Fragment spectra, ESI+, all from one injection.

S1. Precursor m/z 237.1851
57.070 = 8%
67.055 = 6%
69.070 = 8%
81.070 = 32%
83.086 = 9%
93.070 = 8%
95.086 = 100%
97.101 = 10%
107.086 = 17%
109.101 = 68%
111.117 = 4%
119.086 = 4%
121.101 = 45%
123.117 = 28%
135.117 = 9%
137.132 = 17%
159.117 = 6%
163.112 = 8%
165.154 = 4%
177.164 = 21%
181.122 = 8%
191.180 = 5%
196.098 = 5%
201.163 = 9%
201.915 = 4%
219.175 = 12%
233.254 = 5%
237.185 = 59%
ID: Ion formula C15H25O2+; adduct and structure open. Estimated probability 1.00. Retention time: 174 s.
Annotated peaks: 57.070 C4H9+; 67.055 C5H7+; 69.070 C5H9+; 81.070 C6H9+; 83.086 C6H11+; 93.070 C7H9+; 95.086 C7H11+; 97.101 C7H13+; 107.086 C8H11+; 109.101 C8H13+; 111.117 C8H15+; 121.101 C9H13+; 123.117 C9H15+; 135.117 C10H15+; 137.132 C10H17+; 159.117 C12H15+ (C3H10O2 lost); 163.112 C11H15O+ (C4H10O lost); 177.164 C13H21+ (C2H4O2 lost); 181.122 C11H17O2+ (C4H8 lost); 191.180 C14H23+ (CH2O2 lost); 201.163 C15H21+ (2 H2O lost); 219.175 C15H23O+ (H2O lost); 237.185 C15H25O2+ (precursor)

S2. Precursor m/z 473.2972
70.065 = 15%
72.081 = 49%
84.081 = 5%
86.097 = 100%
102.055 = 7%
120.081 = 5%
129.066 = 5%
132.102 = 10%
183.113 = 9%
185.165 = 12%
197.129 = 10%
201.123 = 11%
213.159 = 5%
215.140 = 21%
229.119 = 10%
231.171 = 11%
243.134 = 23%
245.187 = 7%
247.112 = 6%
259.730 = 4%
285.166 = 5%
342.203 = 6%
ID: Likely formula C22H40N4O7 ([M+H]+, ion C22H41N4O7+). Estimated probability 0.98. Retention time: 168 s.
Annotated peaks: 70.065 C4H8N+; 72.081 C4H10N+; 84.081 C5H10N+; 86.097 C5H12N+; 102.055 C4H8NO2+; 120.081 C8H10N+; 129.066 C5H9N2O2+; 132.102 C6H14NO2+; 183.113 C9H15N2O2+; 185.165 C10H21N2O+; 197.129 C10H17N2O2+; 201.123 C9H17N2O3+; 213.159 C11H21N2O2+; 215.140 C10H19N2O3+; 229.119 C10H17N2O4+; 231.171 C11H23N2O3+; 243.134 C11H19N2O4+; 245.187 C12H25N2O3+; 247.112 C18H15O+; 285.166 C10H25N2O7+; 342.203 C16H28N3O5+

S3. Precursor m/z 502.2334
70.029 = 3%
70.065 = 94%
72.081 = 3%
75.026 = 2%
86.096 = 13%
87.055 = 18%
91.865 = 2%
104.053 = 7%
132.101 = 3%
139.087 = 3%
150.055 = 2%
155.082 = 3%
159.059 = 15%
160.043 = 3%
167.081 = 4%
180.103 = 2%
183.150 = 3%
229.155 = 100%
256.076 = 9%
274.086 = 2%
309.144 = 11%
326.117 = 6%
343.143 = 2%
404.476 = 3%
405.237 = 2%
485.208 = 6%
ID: Likely formula C21H35N5O7S ([M+H]+, ion C21H36N5O7S+). Class: Polypeptides. Estimated probability 0.91. Retention time: 173 s.
Annotated peaks: 70.065 C4H8N+; 86.096 C5H12N+; 87.055 C3H7N2O+; 104.053 C4H10NS+; 159.059 C6H11N2OS+; 229.155 C11H21N2O3+; 309.144 C15H21N2O5+; 326.117 C14H20N3O4S+; 485.208 C21H33N4O7S+ (NH3 lost)

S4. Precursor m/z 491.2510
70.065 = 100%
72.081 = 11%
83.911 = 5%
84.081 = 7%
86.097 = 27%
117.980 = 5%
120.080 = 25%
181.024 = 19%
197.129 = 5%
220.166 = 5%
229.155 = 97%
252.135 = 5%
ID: Ion formula C24H35N4O7+; adduct and structure open. Estimated probability 1.00. Retention time: 168 s.
Annotated peaks: 70.065 C4H8N+; 72.081 C4H10N+; 84.081 C5H10N+; 86.097 C5H12N+; 120.080 C8H10N+; 181.024 C7H5N2O4+; 197.129 C10H17N2O2+; 220.166 C9H22N3O3+; 229.155 C11H21N2O3+; 252.135 C12H18N3O3+

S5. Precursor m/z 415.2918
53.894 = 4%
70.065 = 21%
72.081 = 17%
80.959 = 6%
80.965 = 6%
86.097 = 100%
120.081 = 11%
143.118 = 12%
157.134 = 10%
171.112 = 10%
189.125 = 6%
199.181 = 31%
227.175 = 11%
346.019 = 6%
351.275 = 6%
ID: Likely formula C20H38N4O5 ([M+H]+, ion C20H39N4O5+). Estimated probability 0.92. Retention time: 170 s.
Annotated peaks: 70.065 C4H8N+; 72.081 C4H10N+; 86.097 C5H12N+; 120.081 C8H10N+; 143.118 C7H15N2O+; 157.134 C8H17N2O+; 171.112 C8H15N2O2+; 199.181 C11H23N2O+; 227.175 C12H23N2O2+; 351.275 C19H35N4O2+ (CH2O2 + H2O lost)

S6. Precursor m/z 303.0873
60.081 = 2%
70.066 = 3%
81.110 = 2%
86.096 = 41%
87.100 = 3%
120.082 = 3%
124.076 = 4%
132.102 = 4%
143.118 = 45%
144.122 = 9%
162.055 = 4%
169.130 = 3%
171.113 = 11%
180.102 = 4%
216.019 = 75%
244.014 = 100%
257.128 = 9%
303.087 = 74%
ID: Ion formula C14H17ClN2NaO2+; adduct and structure open. Another ion of the same compound would help confirm this. Estimated probability 0.98. Retention time: 154 s.
Annotated peaks: 86.096 C5H12N+; 132.102 C6H14NO2+; 143.118 C7H15N2O+; 171.113 C8H15N2O2+; 216.019 C10H8ClNNaO+ (C4H9NO lost); 244.014 C11H8ClNNaO2+ (C3H9N lost); 303.087 C14H17ClN2NaO2+ (precursor)

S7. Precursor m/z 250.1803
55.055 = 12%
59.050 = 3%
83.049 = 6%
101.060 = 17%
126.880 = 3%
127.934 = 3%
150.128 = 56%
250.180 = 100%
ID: Ion formula C15H24NO2+; adduct and structure open. May be an in-source fragment. Estimated probability 1.00. Retention time: 161 s.
Annotated peaks: 55.055 C4H7+; 59.050 C3H7O+; 83.049 C5H7O+; 101.060 C5H9O2+; 150.128 C10H16N+; 250.180 C15H24NO2+ (precursor)

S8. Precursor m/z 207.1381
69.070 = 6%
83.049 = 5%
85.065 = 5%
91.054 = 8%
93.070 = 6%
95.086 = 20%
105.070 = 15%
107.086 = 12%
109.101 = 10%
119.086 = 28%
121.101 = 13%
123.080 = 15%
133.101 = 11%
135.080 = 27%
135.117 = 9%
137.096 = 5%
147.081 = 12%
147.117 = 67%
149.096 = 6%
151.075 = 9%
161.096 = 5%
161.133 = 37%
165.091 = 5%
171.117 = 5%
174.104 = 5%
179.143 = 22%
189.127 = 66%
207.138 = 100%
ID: Ion formula C13H19O2+; adduct and structure open. Estimated probability 1.00. Retention time: 168 s.
Annotated peaks: 69.070 C5H9+; 83.049 C5H7O+; 85.065 C5H9O+; 91.054 C7H7+; 93.070 C7H9+; 95.086 C7H11+; 105.070 C8H9+; 107.086 C8H11+; 109.101 C8H13+ (C5H6O2 lost); 119.086 C9H11+ (C4H8O2 lost); 121.101 C9H13+ (C4H6O2 lost); 123.080 C8H11O+ (C5H8O lost); 133.101 C10H13+ (C3H6O2 lost); 135.080 C9H11O+ (C4H8O lost); 135.117 C10H15+ (C3H4O2 lost); 137.096 C9H13O+ (C4H6O lost); 147.081 C10H11O+ (C3H8O lost); 147.117 C11H15+ (C2H4O2 lost); 149.096 C10H13O+ (C3H6O lost); 151.075 C9H11O2+ (C4H8 lost); 161.096 C11H13O+ (C2H6O lost); 161.133 C12H17+ (CH2O2 lost); 165.091 C10H13O2+ (C3H6 lost); 171.117 C13H15+ (2 H2O lost); 179.143 C12H19O+ (CO lost); 189.127 C13H17O+ (H2O lost); 207.138 C13H19O2+ (precursor)

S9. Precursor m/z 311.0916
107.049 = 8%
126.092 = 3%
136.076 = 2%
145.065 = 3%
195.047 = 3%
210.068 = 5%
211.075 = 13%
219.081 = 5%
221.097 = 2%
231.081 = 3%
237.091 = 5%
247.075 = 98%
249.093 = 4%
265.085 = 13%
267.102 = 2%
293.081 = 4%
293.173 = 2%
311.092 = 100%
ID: Likely formula C18H14O5 ([M+H]+, ion C18H15O5+). Estimated probability 0.96. Retention time: 174 s.
Annotated peaks: 107.049 C7H7O+; 211.075 C14H11O2+; 219.081 C16H11O+ (C2H4O4 lost); 237.091 C16H13O2+ (C2H2O3 lost); 247.075 C17H11O2+ (CH2O2 + H2O lost); 265.085 C17H13O3+ (CH2O2 lost); 293.081 C18H13O4+ (H2O lost); 311.092 C18H15O5+ (precursor)

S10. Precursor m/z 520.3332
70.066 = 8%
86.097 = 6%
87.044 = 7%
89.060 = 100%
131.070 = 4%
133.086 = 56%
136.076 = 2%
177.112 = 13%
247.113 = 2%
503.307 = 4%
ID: Ion formula C22H50NO12+; adduct and structure open. Class: Organooxygen compounds. Estimated probability 0.98. Retention time: 158 s.
Annotated peaks: 87.044 C4H7O2+; 89.060 C4H9O2+; 133.086 C6H13O3+; 177.112 C8H17O4+; 503.307 C22H47O12+ (NH3 lost)

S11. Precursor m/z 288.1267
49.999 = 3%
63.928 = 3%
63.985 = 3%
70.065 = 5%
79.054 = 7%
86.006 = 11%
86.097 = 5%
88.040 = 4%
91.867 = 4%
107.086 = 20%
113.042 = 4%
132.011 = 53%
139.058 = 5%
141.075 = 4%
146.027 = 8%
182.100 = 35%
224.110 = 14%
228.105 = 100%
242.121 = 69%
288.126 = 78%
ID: Likely formula C13H21NO4S ([M+H]+, ion C13H22NO4S+). Class: Carboxylic acids and derivatives. Estimated probability 0.88. Retention time: 166 s.
Annotated peaks: 70.065 C4H8N+; 79.054 C6H7+; 86.006 C3H4NS+; 86.097 C5H12N+; 107.086 C8H11+; 132.011 C4H6NO2S+; 139.058 C8H11S+; 146.027 C5H8NO2S+; 182.100 C10H16NS+; 224.110 C12H18NOS+ (CH2O2 + H2O lost); 228.105 C11H18NO2S+ (C2H4O2 lost); 242.121 C12H20NO2S+ (CH2O2 lost); 288.126 C13H22NO4S+ (precursor)

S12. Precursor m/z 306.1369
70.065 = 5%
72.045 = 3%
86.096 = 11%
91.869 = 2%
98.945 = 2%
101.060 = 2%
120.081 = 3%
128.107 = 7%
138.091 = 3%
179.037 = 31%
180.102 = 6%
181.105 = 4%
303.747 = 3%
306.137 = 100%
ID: Likely formula C16H20ClN3O ([M+H]+, ion C16H21ClN3O+). Class: Quinolines and derivatives. Estimated probability 0.94. Retention time: 160 s.
Annotated peaks: 70.065 C4H8N+; 72.045 C3H6NO+; 86.096 C5H12N+; 120.081 C8H10N+; 128.107 C7H14NO+; 138.091 C8H12NO+; 179.037 C9H8ClN2+; 306.137 C16H21ClN3O+ (precursor)
Candidates for C16H20ClN3O [M+H]+, with the chance of each: CC(=O)NCCCC(C)Nc1ccnc2cc(Cl)ccc12, p=0.30; something else, p=0.70

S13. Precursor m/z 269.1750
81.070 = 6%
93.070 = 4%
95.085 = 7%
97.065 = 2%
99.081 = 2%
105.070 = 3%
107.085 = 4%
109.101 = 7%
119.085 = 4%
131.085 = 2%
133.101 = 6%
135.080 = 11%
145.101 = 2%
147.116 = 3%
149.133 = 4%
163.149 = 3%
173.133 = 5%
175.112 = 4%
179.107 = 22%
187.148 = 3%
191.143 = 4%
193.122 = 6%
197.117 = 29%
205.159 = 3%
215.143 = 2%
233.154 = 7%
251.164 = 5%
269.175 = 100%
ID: Likely formula C15H24O4 ([M+H]+, ion C15H25O4+). Estimated probability 0.85. Retention time: 153 s.
Annotated peaks: 81.070 C6H9+; 93.070 C7H9+; 95.085 C7H11+; 97.065 C6H9O+; 99.081 C6H11O+; 105.070 C8H9+; 107.085 C8H11+; 109.101 C8H13+; 119.085 C9H11+; 131.085 C10H11+; 133.101 C10H13+; 135.080 C9H11O+; 145.101 C11H13+; 147.116 C11H15+; 149.133 C11H17+; 163.149 C12H19+; 173.133 C13H17+ (C2H8O4 lost); 175.112 C12H15O+ (C3H10O3 lost); 179.107 C11H15O2+ (C4H10O2 lost); 187.148 C14H19+ (CH6O4 lost); 191.143 C13H19O+ (C2H6O3 lost); 193.122 C12H17O2+ (C3H8O2 lost); 197.117 C11H17O3+ (C4H8O lost); 205.159 C14H21O+ (CH2O2 + H2O lost); 215.143 C15H19O+ (3 H2O lost); 233.154 C15H21O2+ (2 H2O lost); 251.164 C15H23O3+ (H2O lost); 269.175 C15H25O4+ (precursor)

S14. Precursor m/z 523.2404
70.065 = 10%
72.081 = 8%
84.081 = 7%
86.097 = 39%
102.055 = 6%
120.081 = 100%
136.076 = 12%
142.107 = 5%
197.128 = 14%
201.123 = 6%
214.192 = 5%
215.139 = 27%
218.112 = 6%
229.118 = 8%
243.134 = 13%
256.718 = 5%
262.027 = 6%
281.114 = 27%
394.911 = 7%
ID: Likely formula C24H34N4O9 ([M+H]+, ion C24H35N4O9+). Class: Polypeptides. Estimated probability 0.96. Retention time: 154 s.
Annotated peaks: 70.065 C4H8N+; 72.081 C4H10N+; 84.081 C5H10N+; 86.097 C5H12N+; 102.055 C4H8NO2+; 120.081 C8H10N+; 136.076 C8H10NO+; 197.128 C10H17N2O2+; 201.123 C9H17N2O3+; 214.192 C11H24N3O+; 215.139 C10H19N2O3+; 229.118 C10H17N2O4+; 243.134 C11H19N2O4+; 281.114 C13H17N2O5+
Candidates for C24H34N4O9 [M+H]+, with the chance of each: CCC(C)C(NC(=O)C(N)CCC(=O)O)C(=O)NC(Cc1ccccc1)C(=O)NC(CC(=O)O)C(=O)O (in silico), p=0.06; CC(C)CC(NC(=O)C(N)CCC(=O)O)C(=O)NC(Cc1ccccc1)C(=O)NC(CC(=O)O)C(=O)O (in silico), p=0.06; something else, p=0.88

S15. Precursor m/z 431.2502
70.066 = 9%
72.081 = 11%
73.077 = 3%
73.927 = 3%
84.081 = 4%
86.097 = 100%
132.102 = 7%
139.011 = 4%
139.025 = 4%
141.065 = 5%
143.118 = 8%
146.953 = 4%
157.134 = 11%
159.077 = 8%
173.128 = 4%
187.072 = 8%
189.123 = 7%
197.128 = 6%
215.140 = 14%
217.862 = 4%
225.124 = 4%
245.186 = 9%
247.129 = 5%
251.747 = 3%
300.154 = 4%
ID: Likely formula C19H34N4O7 ([M+H]+, ion C19H35N4O7+). Estimated probability 0.91. Retention time: 157 s.
Annotated peaks: 70.066 C4H8N+; 72.081 C4H10N+; 86.097 C5H12N+; 132.102 C6H14NO2+; 141.065 C6H9N2O2+; 143.118 C7H15N2O+; 157.134 C8H17N2O+; 159.077 C6H11N2O3+; 187.072 C7H11N2O4+; 189.123 C8H17N2O3+; 197.128 C10H17N2O2+; 215.140 C10H19N2O3+; 225.124 C11H17N2O3+; 245.186 C12H25N2O3+; 247.129 C10H19N2O5+

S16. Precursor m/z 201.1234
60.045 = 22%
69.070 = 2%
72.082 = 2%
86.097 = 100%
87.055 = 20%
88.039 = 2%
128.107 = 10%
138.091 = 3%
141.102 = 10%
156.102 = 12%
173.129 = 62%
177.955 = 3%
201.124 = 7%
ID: Ion formula C9H17N2O3+; adduct and structure open. May be an in-source fragment. Estimated probability 1.00. Retention time: 153 s.
Annotated peaks: 60.045 C2H6NO+; 86.097 C5H12N+; 87.055 C3H7N2O+; 128.107 C7H14NO+ (C2H3NO2 lost); 141.102 C7H13N2O+ (C2H4O2 lost); 156.102 C8H14NO2+ (CH3NO lost); 173.129 C8H17N2O2+ (CO lost); 201.124 C9H17N2O3+ (precursor)

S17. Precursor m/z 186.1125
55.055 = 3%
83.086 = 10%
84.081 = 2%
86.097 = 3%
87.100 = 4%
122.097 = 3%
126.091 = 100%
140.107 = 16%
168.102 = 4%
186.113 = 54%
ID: Ion formula C9H16NO3+; adduct and structure open. Estimated probability 0.99. Retention time: 152 s.
Annotated peaks: 83.086 C6H11+; 126.091 C7H12NO+ (C2H4O2 lost); 140.107 C8H14NO+ (CH2O2 lost); 186.113 C9H16NO3+ (precursor)

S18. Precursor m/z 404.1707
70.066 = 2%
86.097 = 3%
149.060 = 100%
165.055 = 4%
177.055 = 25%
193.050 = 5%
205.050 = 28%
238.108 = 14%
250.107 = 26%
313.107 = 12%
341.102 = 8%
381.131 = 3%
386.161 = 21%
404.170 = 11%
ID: Ion formula C21H26NO7+; adduct and structure open. Estimated probability 0.99. Retention time: 170 s.
Annotated peaks: 149.060 C9H9O2+; 165.055 C9H9O3+; 177.055 C10H9O3+; 193.050 C10H9O4+; 205.050 C11H9O4+; 238.108 C12H16NO4+; 250.107 C13H16NO4+; 313.107 C18H17O5+ (C3H9NO2 lost); 341.102 C19H17O6+ (C2H9NO lost); 386.161 C21H24NO6+ (H2O lost); 404.170 C21H26NO7+ (precursor)

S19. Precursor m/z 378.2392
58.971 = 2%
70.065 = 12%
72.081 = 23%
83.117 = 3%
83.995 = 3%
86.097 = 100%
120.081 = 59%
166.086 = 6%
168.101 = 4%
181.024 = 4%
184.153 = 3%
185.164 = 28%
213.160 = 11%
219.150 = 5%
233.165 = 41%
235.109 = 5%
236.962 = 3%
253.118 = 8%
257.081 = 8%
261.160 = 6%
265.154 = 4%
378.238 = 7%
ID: Likely formula C20H31N3O4 ([M+H]+, ion C20H32N3O4+). Estimated probability 0.98. Retention time: 169 s.
Annotated peaks: 70.065 C4H8N+; 72.081 C4H10N+; 86.097 C5H12N+; 120.081 C8H10N+; 166.086 C9H12NO2+; 185.164 C10H21N2O+; 213.160 C11H21N2O2+; 219.150 C13H19N2O+; 233.165 C14H21N2O+; 235.109 C12H15N2O3+; 253.118 C12H17N2O4+; 261.160 C15H21N2O2+; 265.154 C14H21N2O3+; 378.238 C20H32N3O4+ (precursor)
Candidates for C20H31N3O4 [M+H]+, with the chance of each: Ile-Phe-Val, CCC(C)C(N)C(=O)NC(Cc1ccccc1)C(=O)NC(C(=O)O)C(C)C, p=0.23; Leu-Phe-Val, CC(C)CC(N)C(=O)NC(Cc1ccccc1)C(=O)NC(C(=O)O)C(C)C, p=0.05; Leu-Val-Phe, CC(C)CC(N)C(=O)NC(C(=O)NC(Cc1ccccc1)C(=O)O)C(C)C, p=0.04; something else, p=0.68

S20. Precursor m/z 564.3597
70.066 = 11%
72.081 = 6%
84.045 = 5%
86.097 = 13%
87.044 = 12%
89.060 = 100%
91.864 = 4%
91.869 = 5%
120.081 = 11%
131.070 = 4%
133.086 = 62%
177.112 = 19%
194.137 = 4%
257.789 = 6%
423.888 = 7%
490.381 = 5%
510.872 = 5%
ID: [M+NH4]+ of C24H50O13: dodecaethylene glycol, OCCOCCOCCOCCOCCOCCOCCOCCOCCOCCOCCOCCO. Class: Organooxygen compounds. Estimated probability 0.93. Retention time: 164 s.
Annotated peaks: 87.044 C4H7O2+; 89.060 C4H9O2+ (piece *CCOCCO); 131.070 C6H11O3+; 133.086 C6H13O3+ (piece *CCOCCOCCO); 177.112 C8H17O4+ (piece *CCOCCOCCOCCO)
Candidates for C24H50O13 [M+NH4]+, with the chance of each: dodecaethylene glycol, OCCOCCOCCOCCOCCOCCOCCOCCOCCOCCOCCOCCO, p=0.93; something else, p=0.07

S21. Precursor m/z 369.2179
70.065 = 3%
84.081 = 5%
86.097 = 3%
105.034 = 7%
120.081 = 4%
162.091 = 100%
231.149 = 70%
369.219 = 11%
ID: Likely formula C22H28N2O3 ([M+H]+, ion C22H29N2O3+). Estimated probability 0.96. Retention time: 154 s.
Annotated peaks: 84.081 C5H10N+; 105.034 C7H5O+; 162.091 C10H12NO+; 231.149 C14H19N2O+; 369.219 C22H29N2O3+ (precursor)

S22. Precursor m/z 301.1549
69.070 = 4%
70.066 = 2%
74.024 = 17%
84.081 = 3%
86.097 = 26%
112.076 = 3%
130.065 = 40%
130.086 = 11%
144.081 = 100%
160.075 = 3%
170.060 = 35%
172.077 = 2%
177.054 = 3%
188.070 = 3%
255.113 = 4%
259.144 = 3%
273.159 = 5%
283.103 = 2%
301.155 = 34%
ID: Ion formula C17H21N2O3+; adduct and structure open. Estimated probability 0.99. Retention time: 165 s.
Annotated peaks: 74.024 C2H4NO2+; 86.097 C5H12N+; 130.065 C9H8N+; 130.086 C6H12NO2+; 144.081 C10H10N+; 170.060 C11H8NO+; 273.159 C16H21N2O2+ (CO lost); 301.155 C17H21N2O3+ (precursor)

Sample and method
Source: Homo sapiens
MS platform: Q Exactive
Clinical group: rheumatoid arthritis
Material: feces
Treatment: Rox diet
Time: 14 days after diet start
Data set: Pilot Data - Human Rheumatoid arthritis
